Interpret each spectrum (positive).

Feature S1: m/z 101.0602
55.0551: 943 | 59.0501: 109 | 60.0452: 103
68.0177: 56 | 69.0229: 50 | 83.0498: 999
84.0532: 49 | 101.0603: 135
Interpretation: Likely formula C5H8O2 ([M+H]+, ion C5H9O2+). Likely class: Lactones. (p = 0.99). RT 19.6 min.
Annotated peaks: m/z 101.0603 precursor; m/z 83.0498 C5H7O+; m/z 59.0501 C3H7O+; m/z 55.0551 C4H7+
Ranked candidates for C5H8O2 [M+H]+: Gamma-Valerolactone, CC1CCC(=O)O1 (0.27); 4-ethyloxetan-2-one, CCC1CC(=O)O1 (0.04); 5-valerolactone, O=C1CCCCO1 (0.04); pent-2-enoic acid, CCC=CC(=O)O (0.04); none of these (0.61)

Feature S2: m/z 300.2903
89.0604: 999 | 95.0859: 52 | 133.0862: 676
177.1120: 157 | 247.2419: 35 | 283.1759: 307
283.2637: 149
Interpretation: Ion formula C18H38NO2+; adduct and structure open. (p = 1.00). RT 19.7 min.
Annotated peaks: m/z 283.2637 C18H35O2+; m/z 95.0859 C7H11+

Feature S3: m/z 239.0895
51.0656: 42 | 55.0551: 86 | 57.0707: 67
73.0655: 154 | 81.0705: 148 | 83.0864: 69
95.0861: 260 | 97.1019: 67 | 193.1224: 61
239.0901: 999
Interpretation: Ion formula C10H16NaO5+; adduct and structure open. This ion alone may not settle the call. (p = 0.93). RT 19.7 min.
Annotated peaks: m/z 239.0901 precursor; m/z 97.1019 C7H13+; m/z 95.0861 C7H11+; m/z 83.0864 C6H11+; m/z 81.0705 C6H9+; m/z 73.0655 C4H9O+; m/z 57.0707 C4H9+; m/z 55.0551 C4H7+

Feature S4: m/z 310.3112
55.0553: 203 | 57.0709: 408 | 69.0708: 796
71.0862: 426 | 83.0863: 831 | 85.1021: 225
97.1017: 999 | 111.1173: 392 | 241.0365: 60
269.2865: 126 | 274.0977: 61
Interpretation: Ion formula C20H40NO+; adduct and structure open. (p = 1.00). RT 19.8 min.
Annotated peaks: m/z 269.2865 C18H37O+; m/z 111.1173 C8H15+; m/z 97.1017 C7H13+; m/z 85.1021 C6H13+; m/z 83.0863 C6H11+; m/z 71.0862 C5H11+; m/z 69.0708 C5H9+; m/z 57.0709 C4H9+; m/z 55.0553 C4H7+

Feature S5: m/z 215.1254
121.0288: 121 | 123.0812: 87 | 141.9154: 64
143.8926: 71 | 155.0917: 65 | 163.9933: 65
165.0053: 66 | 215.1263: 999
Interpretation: No annotation. RT 19.8 min.

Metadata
Sample origin: Mus musculus
Acquired on: Q-Exactive
Study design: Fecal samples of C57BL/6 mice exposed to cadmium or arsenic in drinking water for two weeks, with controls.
This injection: strain: C57BL/6; medium: drinking water; material: feces; method: nanoLC Q-Exactive positive DDA; time: 2 weeks exposure
Dataset: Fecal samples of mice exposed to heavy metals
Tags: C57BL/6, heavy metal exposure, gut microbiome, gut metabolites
